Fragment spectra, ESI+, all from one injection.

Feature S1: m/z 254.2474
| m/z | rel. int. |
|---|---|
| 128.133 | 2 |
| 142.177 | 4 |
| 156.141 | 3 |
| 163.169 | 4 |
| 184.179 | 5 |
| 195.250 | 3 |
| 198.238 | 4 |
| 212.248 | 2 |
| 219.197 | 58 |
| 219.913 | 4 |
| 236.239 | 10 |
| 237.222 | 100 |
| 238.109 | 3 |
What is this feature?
The ion is C16H32NO+. (p = 0.96). Eluted at 1304 s.
Annotated peaks: 237.222 C16H29O+ (NH3 lost)

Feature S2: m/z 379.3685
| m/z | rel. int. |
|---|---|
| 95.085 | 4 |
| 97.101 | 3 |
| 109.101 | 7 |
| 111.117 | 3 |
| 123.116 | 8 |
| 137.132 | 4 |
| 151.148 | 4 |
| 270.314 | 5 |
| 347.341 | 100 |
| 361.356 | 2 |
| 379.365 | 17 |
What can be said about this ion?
Best ion formula, uncertain: C24H47N2O+. (p = 0.66). Eluted at 2137 s.
Annotated peaks: 109.101 C8H13+ | 123.116 C9H15+ | 137.132 C10H17+ | 270.314 C18H40N+ | 347.341 C23H43N2+ (CH4O lost) | 379.365 C24H47N2O+ precursor

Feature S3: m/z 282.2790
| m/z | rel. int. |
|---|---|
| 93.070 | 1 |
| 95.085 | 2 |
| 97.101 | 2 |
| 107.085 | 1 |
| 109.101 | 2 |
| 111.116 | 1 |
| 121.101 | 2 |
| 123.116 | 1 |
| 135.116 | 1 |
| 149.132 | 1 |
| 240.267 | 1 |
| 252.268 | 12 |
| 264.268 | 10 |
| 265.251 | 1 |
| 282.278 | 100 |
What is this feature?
The ion is C18H36NO+. (p = 1.00). Eluted at 1317 s.
Annotated peaks: 93.070 C7H9+ | 95.085 C7H11+ | 97.101 C7H13+ | 107.085 C8H11+ | 109.101 C8H13+ | 111.116 C8H15+ | 121.101 C9H13+ | 123.116 C9H15+ | 135.116 C10H15+ | 149.132 C11H17+ | 240.267 C16H34N+ (C2H2O lost) | 252.268 C17H34N+ (CH2O lost) | 264.268 C18H34N+ (H2O lost) | 265.251 C18H33O+ (NH3 lost) | 282.278 C18H36NO+ precursor

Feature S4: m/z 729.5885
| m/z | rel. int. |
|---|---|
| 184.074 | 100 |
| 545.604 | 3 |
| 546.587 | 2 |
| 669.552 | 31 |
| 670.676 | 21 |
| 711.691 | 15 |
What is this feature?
Lipid: SM 36:2;O2 (C41H81N2O6P, [M+H]+). Eluted at 3182 s.
Annotated peaks: 184.074 C5H15NO4P+ | 669.552 C40H78O5P+ (CH4N2O lost)

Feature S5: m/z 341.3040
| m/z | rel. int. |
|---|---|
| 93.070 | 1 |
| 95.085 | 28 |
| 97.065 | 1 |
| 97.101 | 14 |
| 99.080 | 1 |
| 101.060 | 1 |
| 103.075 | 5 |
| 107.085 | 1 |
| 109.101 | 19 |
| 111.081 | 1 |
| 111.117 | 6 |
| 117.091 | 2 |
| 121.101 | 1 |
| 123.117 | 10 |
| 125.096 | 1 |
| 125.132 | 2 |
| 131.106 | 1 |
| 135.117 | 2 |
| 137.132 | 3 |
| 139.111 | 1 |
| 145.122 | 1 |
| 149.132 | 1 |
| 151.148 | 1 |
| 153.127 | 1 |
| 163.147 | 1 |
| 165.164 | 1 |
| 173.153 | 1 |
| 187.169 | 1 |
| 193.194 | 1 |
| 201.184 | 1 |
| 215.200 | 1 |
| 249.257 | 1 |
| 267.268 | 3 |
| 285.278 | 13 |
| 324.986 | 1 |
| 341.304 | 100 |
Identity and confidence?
The ion is C21H41O3+. Class: Glycerolipids. Possibly formed in the source. (p = 1.00). Eluted at 3752 s.
Annotated peaks: 95.085 C7H11+ | 97.101 C7H13+ | 103.075 C5H11O2+ | 109.101 C8H13+ | 111.117 C8H15+ | 117.091 C6H13O2+ | 121.101 C9H13+ | 123.117 C9H15+ | 125.132 C9H17+ | 135.117 C10H15+ | 137.132 C10H17+ | 139.111 C9H15O+ | 149.132 C11H17+ | 151.148 C11H19+ | 249.257 C18H33+ (C3H8O3 lost) | 267.268 C18H35O+ (C3H6O2 lost) | 285.278 C18H37O2+ (C3H4O lost) | 341.304 C21H41O3+ precursor

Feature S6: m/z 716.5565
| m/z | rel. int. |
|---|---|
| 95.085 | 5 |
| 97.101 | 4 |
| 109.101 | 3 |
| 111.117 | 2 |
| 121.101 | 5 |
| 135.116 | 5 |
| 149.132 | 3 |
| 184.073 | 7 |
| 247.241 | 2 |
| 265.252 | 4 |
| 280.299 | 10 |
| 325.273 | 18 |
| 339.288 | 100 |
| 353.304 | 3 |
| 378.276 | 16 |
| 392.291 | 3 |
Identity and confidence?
Likely formula C40H78NO7P ([M+H]+, ion C40H79NO7P+). (p = 0.99). Eluted at 3624 s.
Annotated peaks: 95.085 C7H11+ | 121.101 C9H13+ | 135.116 C10H15+ | 184.073 C5H15NO4P+ | 280.299 C19H38N+ | 325.273 C20H37O3+ | 339.288 C21H39O3+

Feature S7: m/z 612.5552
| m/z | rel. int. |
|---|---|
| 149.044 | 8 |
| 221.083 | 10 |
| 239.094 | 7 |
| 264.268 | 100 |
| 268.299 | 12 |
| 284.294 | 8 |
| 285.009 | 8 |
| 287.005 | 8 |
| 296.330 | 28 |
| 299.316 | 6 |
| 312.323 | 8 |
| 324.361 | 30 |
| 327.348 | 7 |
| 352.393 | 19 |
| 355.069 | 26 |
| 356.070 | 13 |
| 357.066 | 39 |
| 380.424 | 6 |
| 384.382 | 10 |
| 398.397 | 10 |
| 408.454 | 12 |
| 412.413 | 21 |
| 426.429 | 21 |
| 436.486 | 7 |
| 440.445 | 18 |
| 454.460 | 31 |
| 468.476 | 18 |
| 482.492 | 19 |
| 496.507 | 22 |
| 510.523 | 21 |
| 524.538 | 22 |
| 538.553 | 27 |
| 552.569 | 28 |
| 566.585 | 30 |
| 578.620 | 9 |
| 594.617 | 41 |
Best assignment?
The ion is C37H74NO5+. (p = 0.93). Eluted at 3710 s.
Annotated peaks: 149.044 C5H9O5+ | 264.268 C18H34N+ | 268.299 C18H38N+ | 284.294 C18H38NO+ | 296.330 C20H42N+ | 312.323 C20H42NO+ | 324.361 C22H46N+ | 352.393 C24H50N+ | 380.424 C26H54N+ | 384.382 C24H50NO2+ | 398.397 C25H52NO2+ | 408.454 C28H58N+ | 412.413 C26H54NO2+ | 426.429 C27H56NO2+ | 436.486 C30H62N+ | 440.445 C28H58NO2+ | 454.460 C29H60NO2+ | 468.476 C30H62NO2+ | 482.492 C31H64NO2+ | 496.507 C32H66NO2+ | 510.523 C33H68NO2+ | 524.538 C34H70NO2+ (C3H4O3 lost) | 538.553 C35H72NO2+ (C2H2O3 lost)

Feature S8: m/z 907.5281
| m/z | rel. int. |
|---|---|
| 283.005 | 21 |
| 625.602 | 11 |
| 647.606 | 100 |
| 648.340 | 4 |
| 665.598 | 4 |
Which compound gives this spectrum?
[M+Na]+ of PI 38:5, C47H81O13P. Another ion of the same compound would help confirm this. (p = 0.91). Eluted at 2880 s.

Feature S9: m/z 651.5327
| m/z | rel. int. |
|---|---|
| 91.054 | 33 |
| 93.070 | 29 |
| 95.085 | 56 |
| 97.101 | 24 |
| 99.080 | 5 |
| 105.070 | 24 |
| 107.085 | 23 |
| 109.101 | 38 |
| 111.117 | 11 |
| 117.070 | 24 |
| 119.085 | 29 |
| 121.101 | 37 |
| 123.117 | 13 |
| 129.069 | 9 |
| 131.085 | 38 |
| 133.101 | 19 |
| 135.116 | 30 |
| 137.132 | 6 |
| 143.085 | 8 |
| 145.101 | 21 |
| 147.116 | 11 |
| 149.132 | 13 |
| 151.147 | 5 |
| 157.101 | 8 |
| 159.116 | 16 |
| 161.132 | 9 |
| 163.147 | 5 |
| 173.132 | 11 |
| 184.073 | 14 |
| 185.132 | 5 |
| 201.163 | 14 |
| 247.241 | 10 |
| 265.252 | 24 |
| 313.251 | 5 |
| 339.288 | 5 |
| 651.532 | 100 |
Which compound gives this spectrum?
Likely formula C43H72O5 ([M+H-H2O]+, ion C43H71O4+). Class: Glycerolipids. (p = 0.90). Eluted at 2927 s.
Annotated peaks: 91.054 C7H7+ | 93.070 C7H9+ | 95.085 C7H11+ | 97.101 C7H13+ | 99.080 C6H11O+ | 105.070 C8H9+ | 107.085 C8H11+ | 109.101 C8H13+ | 111.117 C8H15+ | 117.070 C9H9+ | 119.085 C9H11+ | 121.101 C9H13+ | 123.117 C9H15+ | 129.069 C10H9+ | 131.085 C10H11+ | 133.101 C10H13+ | 135.116 C10H15+ | 137.132 C10H17+ | 143.085 C11H11+ | 145.101 C11H13+ | 147.116 C11H15+ | 149.132 C11H17+ | 151.147 C11H19+ | 157.101 C12H13+ | 159.116 C12H15+ | 161.132 C12H17+ | 163.147 C12H19+ | 173.132 C13H17+ | 185.132 C14H17+ | 201.163 C15H21+ | 247.241 C18H31+ | 265.252 C18H33O+ | 313.251 C22H33O+ | 339.288 C21H39O3+ | 651.532 C43H71O4+ precursor

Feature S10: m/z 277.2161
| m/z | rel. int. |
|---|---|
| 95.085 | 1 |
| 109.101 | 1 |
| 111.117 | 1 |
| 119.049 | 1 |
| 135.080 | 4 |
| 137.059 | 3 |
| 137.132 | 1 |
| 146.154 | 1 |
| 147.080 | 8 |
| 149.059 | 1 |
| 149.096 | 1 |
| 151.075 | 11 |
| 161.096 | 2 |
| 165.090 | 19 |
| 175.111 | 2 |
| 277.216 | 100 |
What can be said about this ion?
Likely formula C18H28O2 ([M+H]+, ion C18H29O2+). (p = 0.94). Eluted at 1453 s.
Annotated peaks: 95.085 C7H11+ | 111.117 C8H15+ | 119.049 C8H7O+ | 135.080 C9H11O+ | 137.059 C8H9O2+ | 137.132 C10H17+ | 147.080 C10H11O+ | 149.096 C10H13O+ | 151.075 C9H11O2+ | 161.096 C11H13O+ | 165.090 C10H13O2+ | 175.111 C12H15O+ | 277.216 C18H29O2+ precursor

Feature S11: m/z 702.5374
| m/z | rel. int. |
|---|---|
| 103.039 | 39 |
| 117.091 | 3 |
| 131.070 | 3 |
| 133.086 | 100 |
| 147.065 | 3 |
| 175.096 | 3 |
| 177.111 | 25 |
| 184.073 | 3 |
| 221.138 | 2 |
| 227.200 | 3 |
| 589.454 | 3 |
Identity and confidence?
Likely formula C35H72O12 ([M+NH4]+, ion C35H76NO12+). (p = 0.93). Eluted at 1226 s.
Annotated peaks: 103.039 C4H7O3+ | 133.086 C6H13O3+ | 177.111 C8H17O4+
Chance of each structure for C35H72O12 [M+NH4]+: CCCCCCCCCCCCCOCCOCCOCCOCCOCCOCCOCCOCCOCCOCCOCCO: 13% | CC(C)CCCCCCCCCCOCCOCCOCCOCCOCCOCCOCCOCCOCCOCCOCCO: 11% | something else: 76%

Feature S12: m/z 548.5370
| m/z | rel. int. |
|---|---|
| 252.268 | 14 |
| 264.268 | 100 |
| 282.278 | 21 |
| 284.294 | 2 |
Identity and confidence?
Likely formula C36H71NO3 ([M+H-H2O]+, ion C36H70NO2+). (p = 0.99). Eluted at 3587 s.
Annotated peaks: 252.268 C17H34N+ | 264.268 C18H34N+ | 282.278 C18H36NO+

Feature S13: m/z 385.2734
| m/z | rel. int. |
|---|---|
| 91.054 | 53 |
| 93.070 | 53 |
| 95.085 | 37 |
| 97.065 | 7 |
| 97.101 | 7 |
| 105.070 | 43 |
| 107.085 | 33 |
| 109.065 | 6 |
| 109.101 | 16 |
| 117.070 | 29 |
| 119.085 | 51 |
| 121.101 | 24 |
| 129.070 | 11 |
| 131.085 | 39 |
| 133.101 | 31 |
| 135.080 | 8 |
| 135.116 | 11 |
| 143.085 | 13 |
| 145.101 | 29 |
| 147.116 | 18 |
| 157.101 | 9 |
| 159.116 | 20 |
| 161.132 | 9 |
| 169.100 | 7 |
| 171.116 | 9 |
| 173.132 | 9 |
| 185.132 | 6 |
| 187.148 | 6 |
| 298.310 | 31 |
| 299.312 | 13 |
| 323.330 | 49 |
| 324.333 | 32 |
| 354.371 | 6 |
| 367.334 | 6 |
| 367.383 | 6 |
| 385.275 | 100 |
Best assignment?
Best ion formula, uncertain: C25H37O3+. (p = 0.81). Eluted at 2346 s.
Annotated peaks: 91.054 C7H7+ | 93.070 C7H9+ | 95.085 C7H11+ | 97.065 C6H9O+ | 97.101 C7H13+ | 105.070 C8H9+ | 107.085 C8H11+ | 109.065 C7H9O+ | 109.101 C8H13+ | 117.070 C9H9+ | 119.085 C9H11+ | 121.101 C9H13+ | 129.070 C10H9+ | 131.085 C10H11+ | 133.101 C10H13+ | 135.080 C9H11O+ | 135.116 C10H15+ | 143.085 C11H11+ | 145.101 C11H13+ | 147.116 C11H15+ | 157.101 C12H13+ | 159.116 C12H15+ | 161.132 C12H17+ | 169.100 C13H13+ | 171.116 C13H15+ | 173.132 C13H17+ | 185.132 C14H17+ | 187.148 C14H19+ | 385.275 C25H37O3+ precursor

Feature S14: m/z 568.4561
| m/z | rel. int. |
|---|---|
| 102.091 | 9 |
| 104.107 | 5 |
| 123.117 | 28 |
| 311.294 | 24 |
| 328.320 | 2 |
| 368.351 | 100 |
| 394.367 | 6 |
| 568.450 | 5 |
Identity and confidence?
Likely formula C33H61NO6 ([M+H]+, ion C33H62NO6+). (p = 0.96). Eluted at 2680 s.
Annotated peaks: 102.091 C5H12NO+ | 104.107 C5H14NO+ | 123.117 C9H15+ | 311.294 C20H39O2+ | 368.351 C23H46NO2+ | 394.367 C25H48NO2+ | 568.450 C33H62NO6+ precursor
Chance of each structure for C33H61NO6 [M+H]+: CCCCCCCCCCCCCCCCCC(=O)OCCN1C(C)(C)CC(OC(=O)CCC(=O)O)CC1(C)C (in silico): 22% | something else: 78%

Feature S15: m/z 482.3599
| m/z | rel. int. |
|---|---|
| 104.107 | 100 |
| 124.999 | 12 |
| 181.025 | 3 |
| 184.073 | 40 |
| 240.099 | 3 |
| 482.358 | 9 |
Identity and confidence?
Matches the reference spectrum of LPC O-16:0: C24H52NO6P, ion [M+H]+. The isomer PC O-16:0 fits about as well. Eluted at 1379 s.
Annotated peaks: 104.107 C5H14NO+ | 124.999 C2H6O4P+ | 181.025 C5H10O5P+ | 184.073 C5H15NO4P+ | 240.099 C8H19NO5P+ | 482.358 C24H53NO6P+ precursor

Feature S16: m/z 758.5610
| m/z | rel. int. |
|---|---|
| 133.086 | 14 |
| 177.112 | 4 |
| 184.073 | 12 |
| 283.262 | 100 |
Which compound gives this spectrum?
Likely formula C38H76O13 ([M+NH4]+, ion C38H80NO13+). (p = 0.91). Eluted at 1468 s.
Annotated peaks: 133.086 C6H13O3+ | 283.262 C18H35O2+
Chance of each structure for C38H76O13 [M+NH4]+: CCCCCCCCCCCCCCCC(=O)OCCOCCOCCOCCOCCOCCOCCOCCOCCOCCOCCO: 60% | something else: 40%

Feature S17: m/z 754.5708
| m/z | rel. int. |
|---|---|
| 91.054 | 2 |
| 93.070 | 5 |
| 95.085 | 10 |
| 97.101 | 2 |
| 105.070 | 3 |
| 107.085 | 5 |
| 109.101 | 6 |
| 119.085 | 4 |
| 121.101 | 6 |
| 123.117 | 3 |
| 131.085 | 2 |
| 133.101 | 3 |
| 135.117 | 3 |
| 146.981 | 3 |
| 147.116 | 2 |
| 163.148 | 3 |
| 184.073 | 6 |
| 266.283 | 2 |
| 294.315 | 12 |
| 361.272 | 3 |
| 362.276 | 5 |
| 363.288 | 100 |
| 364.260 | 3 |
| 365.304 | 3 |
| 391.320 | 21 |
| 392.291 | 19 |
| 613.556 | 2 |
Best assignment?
The ion is C43H81NO7P+. (p = 1.00). Eluted at 3629 s.
Annotated peaks: 93.070 C7H9+ | 95.085 C7H11+ | 107.085 C8H11+ | 109.101 C8H13+ | 119.085 C9H11+ | 121.101 C9H13+ | 184.073 C5H15NO4P+ | 294.315 C20H40N+ | 363.288 C23H39O3+ | 391.320 C25H43O3+

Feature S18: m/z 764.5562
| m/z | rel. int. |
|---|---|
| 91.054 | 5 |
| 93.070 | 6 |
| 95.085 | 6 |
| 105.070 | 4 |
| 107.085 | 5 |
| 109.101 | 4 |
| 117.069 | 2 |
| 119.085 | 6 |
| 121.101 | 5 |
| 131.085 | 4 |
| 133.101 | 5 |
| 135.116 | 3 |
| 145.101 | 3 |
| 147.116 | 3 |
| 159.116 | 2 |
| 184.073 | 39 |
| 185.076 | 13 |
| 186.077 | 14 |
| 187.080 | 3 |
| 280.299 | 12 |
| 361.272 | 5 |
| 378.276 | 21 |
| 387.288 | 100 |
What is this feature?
The ion is C44H79NO7P+. (p = 1.00). Eluted at 3499 s.
Annotated peaks: 91.054 C7H7+ | 93.070 C7H9+ | 95.085 C7H11+ | 105.070 C8H9+ | 107.085 C8H11+ | 109.101 C8H13+ | 119.085 C9H11+ | 121.101 C9H13+ | 131.085 C10H11+ | 133.101 C10H13+ | 184.073 C5H15NO4P+ | 186.077 C8H12NO4+ | 280.299 C19H38N+ | 361.272 C23H37O3+ | 387.288 C25H39O3+

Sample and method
Sample origin: Homo sapiens
MS platform: LTQ Orbitrap Velos
Preparation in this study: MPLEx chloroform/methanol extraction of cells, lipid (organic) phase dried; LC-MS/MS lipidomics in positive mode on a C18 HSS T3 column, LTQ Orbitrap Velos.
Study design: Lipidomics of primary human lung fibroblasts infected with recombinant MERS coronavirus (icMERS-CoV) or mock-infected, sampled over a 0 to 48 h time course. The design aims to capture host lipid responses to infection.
Material: primary lung fibroblasts
Treatment: mock infection (control)
Method: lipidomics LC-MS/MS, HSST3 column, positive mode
Time: 12 h
Data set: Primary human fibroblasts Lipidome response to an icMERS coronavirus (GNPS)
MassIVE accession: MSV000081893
